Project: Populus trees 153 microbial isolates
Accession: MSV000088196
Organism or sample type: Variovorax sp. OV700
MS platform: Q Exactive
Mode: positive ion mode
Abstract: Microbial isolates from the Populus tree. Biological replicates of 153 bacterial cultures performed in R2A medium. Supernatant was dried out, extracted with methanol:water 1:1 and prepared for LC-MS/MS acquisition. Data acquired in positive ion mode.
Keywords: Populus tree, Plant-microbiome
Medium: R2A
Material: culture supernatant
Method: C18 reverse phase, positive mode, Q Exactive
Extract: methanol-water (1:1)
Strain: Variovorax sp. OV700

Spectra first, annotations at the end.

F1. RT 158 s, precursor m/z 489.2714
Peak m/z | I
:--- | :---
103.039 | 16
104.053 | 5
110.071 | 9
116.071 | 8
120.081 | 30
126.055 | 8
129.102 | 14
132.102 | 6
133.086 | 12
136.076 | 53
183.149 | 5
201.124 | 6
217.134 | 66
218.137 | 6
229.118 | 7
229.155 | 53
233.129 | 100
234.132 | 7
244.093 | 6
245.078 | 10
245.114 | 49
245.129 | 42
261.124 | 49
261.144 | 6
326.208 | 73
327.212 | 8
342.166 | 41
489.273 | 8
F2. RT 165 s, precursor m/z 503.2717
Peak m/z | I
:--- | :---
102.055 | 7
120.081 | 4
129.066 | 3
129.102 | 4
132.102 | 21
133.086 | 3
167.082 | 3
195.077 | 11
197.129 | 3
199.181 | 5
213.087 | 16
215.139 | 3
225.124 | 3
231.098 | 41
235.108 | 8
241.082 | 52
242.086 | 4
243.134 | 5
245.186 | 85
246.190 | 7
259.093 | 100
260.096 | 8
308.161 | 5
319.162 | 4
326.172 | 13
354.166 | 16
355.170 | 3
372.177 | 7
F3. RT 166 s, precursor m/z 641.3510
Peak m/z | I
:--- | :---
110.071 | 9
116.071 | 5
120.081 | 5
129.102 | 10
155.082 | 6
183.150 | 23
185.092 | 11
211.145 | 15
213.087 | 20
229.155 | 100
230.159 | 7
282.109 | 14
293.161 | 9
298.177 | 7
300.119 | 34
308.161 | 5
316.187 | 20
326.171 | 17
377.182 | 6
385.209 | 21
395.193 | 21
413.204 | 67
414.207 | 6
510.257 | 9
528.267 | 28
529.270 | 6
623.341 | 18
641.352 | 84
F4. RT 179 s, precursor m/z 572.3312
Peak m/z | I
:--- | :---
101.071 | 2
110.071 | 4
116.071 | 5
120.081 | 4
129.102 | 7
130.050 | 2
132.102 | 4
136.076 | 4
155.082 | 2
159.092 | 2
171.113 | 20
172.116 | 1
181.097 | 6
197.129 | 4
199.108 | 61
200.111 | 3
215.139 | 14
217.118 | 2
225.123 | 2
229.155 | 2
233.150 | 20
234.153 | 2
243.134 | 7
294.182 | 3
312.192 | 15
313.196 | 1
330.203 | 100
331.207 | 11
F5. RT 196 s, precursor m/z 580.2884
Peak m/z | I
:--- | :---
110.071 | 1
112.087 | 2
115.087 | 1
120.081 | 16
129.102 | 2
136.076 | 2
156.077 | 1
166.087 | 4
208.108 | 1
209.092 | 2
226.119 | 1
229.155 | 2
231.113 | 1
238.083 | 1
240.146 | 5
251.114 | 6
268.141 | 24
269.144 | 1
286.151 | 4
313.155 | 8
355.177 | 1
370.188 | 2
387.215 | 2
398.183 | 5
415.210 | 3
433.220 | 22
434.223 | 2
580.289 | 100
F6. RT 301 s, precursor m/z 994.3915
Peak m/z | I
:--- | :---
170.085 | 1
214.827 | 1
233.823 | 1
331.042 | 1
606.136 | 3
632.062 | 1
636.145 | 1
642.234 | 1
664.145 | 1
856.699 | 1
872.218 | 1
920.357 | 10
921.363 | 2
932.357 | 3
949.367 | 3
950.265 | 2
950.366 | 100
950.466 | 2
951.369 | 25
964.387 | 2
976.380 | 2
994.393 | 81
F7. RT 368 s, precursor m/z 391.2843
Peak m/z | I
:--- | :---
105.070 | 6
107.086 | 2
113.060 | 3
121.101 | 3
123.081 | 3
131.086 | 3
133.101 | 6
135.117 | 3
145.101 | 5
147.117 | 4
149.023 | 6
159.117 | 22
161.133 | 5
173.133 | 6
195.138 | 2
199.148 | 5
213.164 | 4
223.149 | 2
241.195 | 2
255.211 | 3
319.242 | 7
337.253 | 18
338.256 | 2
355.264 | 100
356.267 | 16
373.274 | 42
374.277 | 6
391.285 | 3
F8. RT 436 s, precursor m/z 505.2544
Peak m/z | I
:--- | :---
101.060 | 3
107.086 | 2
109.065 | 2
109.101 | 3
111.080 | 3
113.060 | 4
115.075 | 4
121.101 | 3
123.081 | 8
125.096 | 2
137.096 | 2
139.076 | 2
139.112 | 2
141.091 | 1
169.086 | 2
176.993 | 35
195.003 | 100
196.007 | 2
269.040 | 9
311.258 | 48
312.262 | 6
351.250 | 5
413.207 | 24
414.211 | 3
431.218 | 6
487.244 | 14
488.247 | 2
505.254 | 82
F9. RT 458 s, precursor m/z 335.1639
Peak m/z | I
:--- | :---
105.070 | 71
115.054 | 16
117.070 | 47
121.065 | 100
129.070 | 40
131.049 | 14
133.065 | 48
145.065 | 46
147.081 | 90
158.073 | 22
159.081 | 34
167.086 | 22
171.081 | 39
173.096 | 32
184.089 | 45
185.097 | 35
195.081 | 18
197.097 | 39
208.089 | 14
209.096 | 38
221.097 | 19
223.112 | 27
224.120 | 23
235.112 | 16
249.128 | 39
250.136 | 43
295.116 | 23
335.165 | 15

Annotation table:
F1 (489.2714): Ion C25H37N4O6+, likely [M+H]+ of C25H36N4O6; structure open. Class: Polypeptides.
Annotated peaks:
  103.039: C4H7O3+
  110.071: C5H8N3+
  116.071: C5H10NO2+
  126.055: C6H8NO2+
  132.102: C6H14NO2+
  136.076: C8H10NO+
  183.149: C10H19N2O+
  201.124: C9H17N2O3+
  217.134: C13H17N2O+
  229.118: C10H17N2O4+
  229.155: C11H21N2O3+
  233.129: C13H17N2O2+
  244.093: C9H14N3O5+
  245.078: C9H13N2O6+
  245.114: C10H17N2O5+
  245.129: C14H17N2O2+
  261.124: C14H17N2O3+
  261.144: C11H21N2O5+
  326.208: C16H28N3O4+
  342.166: C15H24N3O6+
  489.273: C25H37N4O6+ (precursor)
Chance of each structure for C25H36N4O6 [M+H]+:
  CCC(C)C(NC(=O)C1CCCN1C(=O)C1CCCN1C(=O)C(N)Cc1ccc(O)cc1)C(=O)O (in silico) 0.06
  CC(C)CC(NC(=O)C1CCCN1C(=O)C1CCCN1C(=O)C(N)Cc1ccc(O)cc1)C(=O)O (in silico) 0.04
  not listed 0.90
F2 (503.2717): Ion C22H39N4O9+, likely [M+H]+ of C22H38N4O9; structure open. (p = 0.99).
Annotated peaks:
  102.055: C4H8NO2+
  132.102: C6H14NO2+
  195.077: C9H11N2O3+
  199.181: C11H23N2O+
  213.087: C9H13N2O4+
  231.098: C9H15N2O5+
  235.108: C12H15N2O3+
  241.082: C10H13N2O5+
  243.134: C11H19N2O4+
  245.186: C12H25N2O3+
  259.093: C10H15N2O6+
  308.161: C15H22N3O4+
  319.162: C12H23N4O6+
  326.172: C15H24N3O5+
  354.166: C16H24N3O6+
  372.177: C16H26N3O7+
F3 (641.3510): Ion C29H49N6O10+, likely [M+H]+ of C29H48N6O10; structure open.
Annotated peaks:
  110.071: C5H8N3+
  116.071: C5H10NO2+
  155.082: C7H11N2O2+
  183.150: C10H19N2O+
  185.092: C8H13N2O3+
  211.145: C11H19N2O2+
  213.087: C9H13N2O4+
  229.155: C11H21N2O3+
  282.109: C12H16N3O5+
  293.161: C14H21N4O3+
  298.177: C14H24N3O4+
  300.119: C12H18N3O6+
  308.161: C15H22N3O4+
  316.187: C14H26N3O5+
  326.171: C15H24N3O5+
  395.193: C18H27N4O6+
  413.204: C18H29N4O7+
  510.257: C23H36N5O8+
  528.267: C23H38N5O9+
  623.341: C29H47N6O9+ loss of H2O
  641.352: C29H49N6O10+ (precursor)
F4 (572.3312): Ion C26H46N5O9+, likely [M+H]+ of C26H45N5O9; structure open. Class: Polypeptides. (p = 0.96).
Annotated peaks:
  116.071: C5H10NO2+
  136.076: C8H10NO+
  171.113: C8H15N2O2+
  181.097: C9H13N2O2+
  199.108: C9H15N2O3+
  215.139: C10H19N2O3+
  233.150: C10H21N2O4+
  243.134: C11H19N2O4+
  312.192: C15H26N3O4+
  330.203: C15H28N3O5+
F5 (580.2884): Ion C29H38N7O6+, likely [M+H]+ of C29H37N7O6; structure open. Class: Polypeptides. (p = 0.96).
Annotated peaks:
  110.071: C5H8N3+
  112.087: C5H10N3+
  115.087: C5H11N2O+
  136.076: C8H10NO+
  166.087: C9H12NO2+
  208.108: C10H14N3O2+
  209.092: C10H13N2O3+
  226.119: C10H16N3O3+
  229.155: C11H21N2O3+
  231.113: C13H15N2O2+
  240.146: C10H18N5O2+
  251.114: C11H15N4O3+
  268.141: C11H18N5O3+
  286.151: C11H20N5O4+
  313.155: C18H21N2O3+
  355.177: C19H23N4O3+
  370.188: C19H24N5O3+
  387.215: C19H27N6O3+
  398.183: C20H24N5O4+
  415.210: C20H27N6O4+
  433.220: C20H29N6O5+
  580.289: C29H38N7O6+ (precursor)
Chance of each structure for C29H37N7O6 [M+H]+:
  N=C(N)NCCCC(NC(=O)C1CCC(=O)N1)C(=O)NC(Cc1ccccc1)C(=O)NC(Cc1ccccc1)C(=O)O (in silico) 0.24
  not listed 0.76
F6 (994.3915): Unknown.
F7 (391.2843): Composition C24H39O4+; not identified further. Class: Steroids and steroid derivatives.
Annotated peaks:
  105.070: C8H9+
  133.101: C10H13+
  145.101: C11H13+
  149.023: C8H5O3+
  159.117: C12H15+
  161.133: C12H17+
  173.133: C13H17+
  199.148: C15H19+
  319.242: C24H31+ loss of H8O4
  337.253: C24H33O+ loss of 3 H2O
  355.264: C24H35O2+ loss of 2 H2O
  373.274: C24H37O3+ loss of H2O
  391.285: C24H39O4+ (precursor)
F8 (505.2544): [M+Na]+ of LPG 16:1, C22H43O9P.
Annotated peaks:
  113.060: C6H9O2+
  123.081: C8H11O+
  176.993: C3H7NaO5P+
  195.003: C3H9NaO6P+
  311.258: C19H35O3+
  351.250: C19H36NaO4+
  413.207: C19H35NaO6P+ loss of C3H8O3
  431.218: C19H37NaO7P+ loss of C3H6O2
  487.244: C22H41NaO8P+ loss of H2O
  505.254: C22H43NaO9P+ (precursor)
F9 (335.1639): Best ion formula, uncertain: C22H23O3+. (p = 0.57).
Annotated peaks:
  105.070: C8H9+
  115.054: C9H7+
  117.070: C9H9+
  121.065: C8H9O+
  129.070: C10H9+
  131.049: C9H7O+
  133.065: C9H9O+
  145.065: C10H9O+
  147.081: C10H11O+
  158.073: C11H10O+•
  159.081: C11H11O+
  167.086: C13H11+
  171.081: C12H11O+
  173.096: C12H13O+
  184.089: C13H12O+•
  185.097: C13H13O+
  195.081: C14H11O+
  197.097: C14H13O+
  208.089: C15H12O+•
  209.096: C15H13O+
  221.097: C16H13O+
  223.112: C16H15O+
  224.120: C16H16O+•
  235.112: C17H15O+
  249.128: C18H17O+ loss of C4H6O2
  250.136: C18H18O+•
  335.165: C22H23O3+ (precursor)
